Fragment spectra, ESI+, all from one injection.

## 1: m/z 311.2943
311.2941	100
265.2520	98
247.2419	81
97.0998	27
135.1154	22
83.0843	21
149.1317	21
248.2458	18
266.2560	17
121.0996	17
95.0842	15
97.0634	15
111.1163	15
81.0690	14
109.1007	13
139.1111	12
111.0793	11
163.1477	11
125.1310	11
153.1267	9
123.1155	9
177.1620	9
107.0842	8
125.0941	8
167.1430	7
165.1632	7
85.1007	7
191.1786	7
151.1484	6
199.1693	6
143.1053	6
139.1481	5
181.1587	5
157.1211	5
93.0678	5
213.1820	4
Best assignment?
C20H39O2+; most likely C20H38O2 as [M+H]+. No structure assigned. Likely class: Fatty Acyls. RT = 452 s.
Fragment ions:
- m/z 311.2941 C20H39O2+ precursor
- m/z 265.2520 C18H33O+ (loss of C2H6O)
- m/z 167.1430 C11H19O+
- m/z 165.1632 C12H21+
- m/z 163.1477 C12H19+
- m/z 157.1211 C9H17O2+
- m/z 153.1267 C10H17O+
- m/z 149.1317 C11H17+
- m/z 143.1053 C8H15O2+
- m/z 139.1481 C10H19+
- m/z 139.1111 C9H15O+
- m/z 135.1154 C10H15+
- m/z 125.1310 C9H17+
- m/z 123.1155 C9H15+
- m/z 121.0996 C9H13+
- m/z 111.1163 C8H15+
- m/z 111.0793 C7H11O+
- m/z 109.1007 C8H13+
- m/z 107.0842 C8H11+
- m/z 97.0998 C7H13+
- m/z 97.0634 C6H9O+
- m/z 95.0842 C7H11+
- m/z 85.1007 C6H13+
- m/z 83.0843 C6H11+
- m/z 81.0690 C6H9+

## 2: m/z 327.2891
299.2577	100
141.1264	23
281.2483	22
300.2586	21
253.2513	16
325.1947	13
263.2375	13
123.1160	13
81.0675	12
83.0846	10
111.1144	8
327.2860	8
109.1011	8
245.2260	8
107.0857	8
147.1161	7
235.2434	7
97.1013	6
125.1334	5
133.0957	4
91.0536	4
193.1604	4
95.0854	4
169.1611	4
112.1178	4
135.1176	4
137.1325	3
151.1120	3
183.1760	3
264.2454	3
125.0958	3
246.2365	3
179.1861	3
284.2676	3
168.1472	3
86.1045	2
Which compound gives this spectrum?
C20H39O3+; most likely C20H38O3 as [M+H]+. No structure assigned. RT = 462 s.
Chance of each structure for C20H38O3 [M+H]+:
- ethyl 10-oxooctadecanoate, CCCCCCCCC(=O)CCCCCCCCC(=O)OCC (0.25)
- something else (0.75)
Fragment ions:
- m/z 327.2860 C20H39O3+ precursor
- m/z 299.2577 C18H35O3+ (loss of C2H4)
- m/z 253.2513 C17H33O+ (loss of C3H6O2)
- m/z 245.2260 C18H29+ (loss of C2H10O3)
- m/z 147.1161 C11H15+
- m/z 141.1264 C9H17O+
- m/z 123.1160 C9H15+
- m/z 109.1011 C8H13+
- m/z 107.0857 C8H11+
- m/z 97.1013 C7H13+
- m/z 83.0846 C6H11+

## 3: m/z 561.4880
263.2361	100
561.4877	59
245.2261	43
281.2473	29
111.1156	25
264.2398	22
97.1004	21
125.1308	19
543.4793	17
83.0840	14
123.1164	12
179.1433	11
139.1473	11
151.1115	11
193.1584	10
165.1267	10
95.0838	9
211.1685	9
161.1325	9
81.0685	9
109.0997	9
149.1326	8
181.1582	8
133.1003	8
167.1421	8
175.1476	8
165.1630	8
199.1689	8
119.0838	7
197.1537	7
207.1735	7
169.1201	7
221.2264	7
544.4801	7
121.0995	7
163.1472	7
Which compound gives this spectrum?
Ion formula C36H65O4+; adduct and structure open. RT = 432 s.
Fragment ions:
- m/z 561.4877 C36H65O4+ precursor
- m/z 263.2361 C18H31O+
- m/z 211.1685 C13H23O2+
- m/z 207.1735 C14H23O+
- m/z 199.1689 C12H23O2+
- m/z 193.1584 C13H21O+
- m/z 181.1582 C12H21O+
- m/z 175.1476 C13H19+
- m/z 167.1421 C11H19O+
- m/z 165.1630 C12H21+
- m/z 165.1267 C11H17O+
- m/z 163.1472 C12H19+
- m/z 161.1325 C12H17+
- m/z 151.1115 C10H15O+
- m/z 149.1326 C11H17+
- m/z 139.1473 C10H19+
- m/z 133.1003 C10H13+
- m/z 123.1164 C9H15+
- m/z 111.1156 C8H15+
- m/z 109.0997 C8H13+
- m/z 97.1004 C7H13+
- m/z 81.0685 C6H9+

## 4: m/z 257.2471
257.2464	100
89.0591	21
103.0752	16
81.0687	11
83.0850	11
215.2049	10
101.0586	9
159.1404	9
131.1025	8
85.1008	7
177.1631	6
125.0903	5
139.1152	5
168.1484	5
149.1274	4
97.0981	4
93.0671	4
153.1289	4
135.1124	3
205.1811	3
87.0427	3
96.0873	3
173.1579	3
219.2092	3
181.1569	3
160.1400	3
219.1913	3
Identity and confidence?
C16H33O2+; most likely C16H32O2 as [M+H]+. No structure assigned. RT = 451 s.
Chance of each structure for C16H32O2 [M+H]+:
- Methyl pentadecanoate, CCCCCCCCCCCCCCC(=O)OC (0.25)
- Ethyl myristate, CCCCCCCCCCCCCC(=O)OCC (0.04)
- something else (0.71)
Fragment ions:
- m/z 257.2464 C16H33O2+ precursor
- m/z 177.1631 C13H21+ (loss of C3H12O2)
- m/z 103.0752 C5H11O2+
- m/z 101.0586 C5H9O2+
- m/z 87.0427 C4H7O2+
- m/z 85.1008 C6H13+
- m/z 83.0850 C6H11+
- m/z 81.0687 C6H9+

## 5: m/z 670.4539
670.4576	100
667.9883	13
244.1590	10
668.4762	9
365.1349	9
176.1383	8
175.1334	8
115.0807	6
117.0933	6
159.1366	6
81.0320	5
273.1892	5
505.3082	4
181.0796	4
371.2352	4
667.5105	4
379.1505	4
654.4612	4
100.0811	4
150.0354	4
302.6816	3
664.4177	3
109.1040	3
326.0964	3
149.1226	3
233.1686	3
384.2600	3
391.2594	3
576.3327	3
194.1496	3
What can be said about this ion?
No confident match or formula. RT = 467 s

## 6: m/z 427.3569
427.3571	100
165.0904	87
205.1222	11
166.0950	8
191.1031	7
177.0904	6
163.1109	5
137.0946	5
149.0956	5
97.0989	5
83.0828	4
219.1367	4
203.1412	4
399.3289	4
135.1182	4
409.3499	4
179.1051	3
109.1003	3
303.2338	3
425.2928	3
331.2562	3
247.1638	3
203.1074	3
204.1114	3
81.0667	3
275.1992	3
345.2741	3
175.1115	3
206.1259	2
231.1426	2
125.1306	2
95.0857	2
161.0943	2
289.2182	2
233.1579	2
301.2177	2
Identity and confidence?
Ion formula C29H47O2+; adduct and structure open. Likely class: Prenol lipids. RT = 443 s.
Chance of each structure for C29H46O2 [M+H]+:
- CC(C)=CCCC(C)=CCCC(C)CCCC1(C)CCc2c(C)c(O)c(C)c(C)c2O1 (0.43)
- C=CC(C(C)CCC=C(C)CCCC(C)C)C1(C)CCc2c(C)c(O)c(C)c(C)c2O1 (0.05)
- CC(C)=CCCC(C)=CCCC(C)=CCCC(C)CCc1c(C)c(O)c(C)c(C)c1O (0.03)
- something else (0.49)
Fragment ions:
- m/z 427.3571 C29H47O2+ precursor
- m/z 219.1367 C14H19O2+
- m/z 203.1412 C14H19O+
- m/z 177.0904 C11H13O2+
- m/z 165.0904 C10H13O2+
- m/z 163.1109 C11H15O+
- m/z 149.0956 C10H13O+
- m/z 137.0946 C9H13O+

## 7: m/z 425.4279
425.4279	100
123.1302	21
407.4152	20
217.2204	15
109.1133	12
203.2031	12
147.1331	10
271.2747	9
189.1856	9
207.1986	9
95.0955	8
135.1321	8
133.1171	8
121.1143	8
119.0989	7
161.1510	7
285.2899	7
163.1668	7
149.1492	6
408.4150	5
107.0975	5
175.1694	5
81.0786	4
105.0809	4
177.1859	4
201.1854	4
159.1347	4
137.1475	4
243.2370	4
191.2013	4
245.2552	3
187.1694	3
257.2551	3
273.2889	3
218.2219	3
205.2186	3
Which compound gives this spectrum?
Not annotated. RT = 422 s

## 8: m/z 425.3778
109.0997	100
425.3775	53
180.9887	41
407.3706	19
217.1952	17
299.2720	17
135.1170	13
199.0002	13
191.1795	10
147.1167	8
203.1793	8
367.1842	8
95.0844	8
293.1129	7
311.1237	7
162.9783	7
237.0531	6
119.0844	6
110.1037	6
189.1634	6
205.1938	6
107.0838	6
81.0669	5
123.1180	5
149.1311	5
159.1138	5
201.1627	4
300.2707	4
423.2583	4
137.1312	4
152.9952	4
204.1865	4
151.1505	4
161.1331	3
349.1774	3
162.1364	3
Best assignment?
Ion formula C30H49O+; adduct and structure open. Likely class: Prenol lipids. RT = 404 s.
Fragment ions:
- m/z 425.3775 C30H49O+ precursor
- m/z 299.2720 C22H35+
- m/z 205.1938 C15H25+
- m/z 203.1793 C15H23+
- m/z 201.1627 C15H21+
- m/z 189.1634 C14H21+
- m/z 149.1311 C11H17+
- m/z 147.1167 C11H15+
- m/z 137.1312 C10H17+
- m/z 135.1170 C10H15+
- m/z 119.0844 C9H11+
- m/z 109.0997 C8H13+
- m/z 95.0844 C7H11+

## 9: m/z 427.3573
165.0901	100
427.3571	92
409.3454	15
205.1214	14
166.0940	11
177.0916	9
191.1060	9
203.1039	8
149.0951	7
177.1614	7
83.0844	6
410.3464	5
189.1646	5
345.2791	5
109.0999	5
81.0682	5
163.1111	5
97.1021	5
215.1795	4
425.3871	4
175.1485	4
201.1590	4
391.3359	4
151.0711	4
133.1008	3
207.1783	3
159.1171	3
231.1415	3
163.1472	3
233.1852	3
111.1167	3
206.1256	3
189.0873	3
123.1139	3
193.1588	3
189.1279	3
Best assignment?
Ion formula C29H47O2+; adduct and structure open. Likely class: Prenol lipids. RT = 442 s.
Chance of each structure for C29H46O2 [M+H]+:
- CC(C)=CCCC(C)=CCCC(C)CCCC1(C)CCc2c(C)c(O)c(C)c(C)c2O1 (0.43)
- C=CC(C(C)CCC=C(C)CCCC(C)C)C1(C)CCc2c(C)c(O)c(C)c(C)c2O1 (0.05)
- CC(C)=CCCC(C)=CCCC(C)=CCCC(C)CCc1c(C)c(O)c(C)c(C)c1O (0.03)
- something else (0.49)
Fragment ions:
- m/z 427.3571 C29H47O2+ precursor
- m/z 409.3454 C29H45O+ (loss of H2O)
- m/z 205.1214 C13H17O2+
- m/z 191.1060 C12H15O2+
- m/z 165.0901 C10H13O2+
- m/z 163.1111 C11H15O+
- m/z 149.0951 C10H13O+
- m/z 109.0999 C8H13+
- m/z 83.0844 C6H11+

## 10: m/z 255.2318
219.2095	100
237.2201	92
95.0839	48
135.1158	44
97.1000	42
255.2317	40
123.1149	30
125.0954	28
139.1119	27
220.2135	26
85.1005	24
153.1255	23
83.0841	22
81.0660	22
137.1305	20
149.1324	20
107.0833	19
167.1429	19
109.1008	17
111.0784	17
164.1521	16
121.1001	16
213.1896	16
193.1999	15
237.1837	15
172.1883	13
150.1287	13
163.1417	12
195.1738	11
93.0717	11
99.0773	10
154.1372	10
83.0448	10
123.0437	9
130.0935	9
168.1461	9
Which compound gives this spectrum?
Ion formula C16H31O2+; adduct and structure open. RT = 421 s.
Fragment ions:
- m/z 255.2317 C16H31O2+ precursor
- m/z 237.2201 C16H29O+ (loss of H2O)
- m/z 219.2095 C16H27+ (loss of 2 H2O)
- m/z 195.1738 C13H23O+ (loss of C3H8O)
- m/z 167.1429 C11H19O+ (loss of C5H12O)
- m/z 139.1119 C9H15O+
- m/z 135.1158 C10H15+
- m/z 125.0954 C8H13O+
- m/z 121.1001 C9H13+
- m/z 109.1008 C8H13+
- m/z 97.1000 C7H13+
- m/z 85.1005 C6H13+
- m/z 83.0841 C6H11+

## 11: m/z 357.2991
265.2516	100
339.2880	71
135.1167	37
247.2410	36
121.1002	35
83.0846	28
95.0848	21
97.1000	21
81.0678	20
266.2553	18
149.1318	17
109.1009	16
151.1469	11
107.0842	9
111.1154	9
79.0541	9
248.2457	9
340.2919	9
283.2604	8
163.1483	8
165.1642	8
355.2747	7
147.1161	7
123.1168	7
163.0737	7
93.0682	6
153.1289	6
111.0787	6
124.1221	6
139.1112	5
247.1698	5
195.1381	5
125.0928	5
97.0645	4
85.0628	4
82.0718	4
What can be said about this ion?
C21H40O4, seen as [M+H]+: MG 18:1. The chain is known only by its carbons and double bonds. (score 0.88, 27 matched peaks). RT = 434 s.
Fragment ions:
- m/z 339.2880 C21H39O3+ (loss of H2O)
- m/z 265.2516 C18H33O+ (loss of C3H8O3)
- m/z 247.2410 C18H31+
- m/z 151.1469 C11H19+
- m/z 149.1318 C11H17+
- m/z 139.1112 C9H15O+
- m/z 135.1167 C10H15+
- m/z 123.1168 C9H15+
- m/z 121.1002 C9H13+
- m/z 111.1154 C8H15+
- m/z 109.1009 C8H13+
- m/z 107.0842 C8H11+
- m/z 97.1000 C7H13+
- m/z 97.0645 C6H9O+
- m/z 95.0848 C7H11+
- m/z 83.0846 C6H11+
- m/z 79.0541 C6H7+

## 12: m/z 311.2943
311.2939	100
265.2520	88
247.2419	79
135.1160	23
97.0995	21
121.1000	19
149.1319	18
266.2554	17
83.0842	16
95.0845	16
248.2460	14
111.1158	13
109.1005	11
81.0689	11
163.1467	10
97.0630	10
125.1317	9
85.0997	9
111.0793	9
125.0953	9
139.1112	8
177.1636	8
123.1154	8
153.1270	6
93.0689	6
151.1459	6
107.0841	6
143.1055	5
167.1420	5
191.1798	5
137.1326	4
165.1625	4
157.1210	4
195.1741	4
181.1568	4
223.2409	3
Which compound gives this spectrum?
C20H39O2+; most likely C20H38O2 as [M+H]+. No structure assigned. Likely class: Fatty Acyls. RT = 453 s.
Fragment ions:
- m/z 311.2939 C20H39O2+ precursor
- m/z 265.2520 C18H33O+ (loss of C2H6O)
- m/z 195.1741 C13H23O+
- m/z 181.1568 C12H21O+
- m/z 167.1420 C11H19O+
- m/z 165.1625 C12H21+
- m/z 163.1467 C12H19+
- m/z 157.1210 C9H17O2+
- m/z 153.1270 C10H17O+
- m/z 149.1319 C11H17+
- m/z 143.1055 C8H15O2+
- m/z 139.1112 C9H15O+
- m/z 137.1326 C10H17+
- m/z 135.1160 C10H15+
- m/z 125.1317 C9H17+
- m/z 125.0953 C8H13O+
- m/z 123.1154 C9H15+
- m/z 121.1000 C9H13+
- m/z 111.1158 C8H15+
- m/z 111.0793 C7H11O+
- m/z 109.1005 C8H13+
- m/z 107.0841 C8H11+
- m/z 95.0845 C7H11+
- m/z 93.0689 C7H9+
- m/z 85.0997 C6H13+
- m/z 83.0842 C6H11+
- m/z 81.0689 C6H9+

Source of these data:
Source: Homo sapiens
Mass spectrometer: maXis
Study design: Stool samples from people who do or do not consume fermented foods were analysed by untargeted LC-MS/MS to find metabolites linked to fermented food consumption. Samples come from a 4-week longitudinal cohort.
Run details: material: feces
Data set: Danone fermentation study
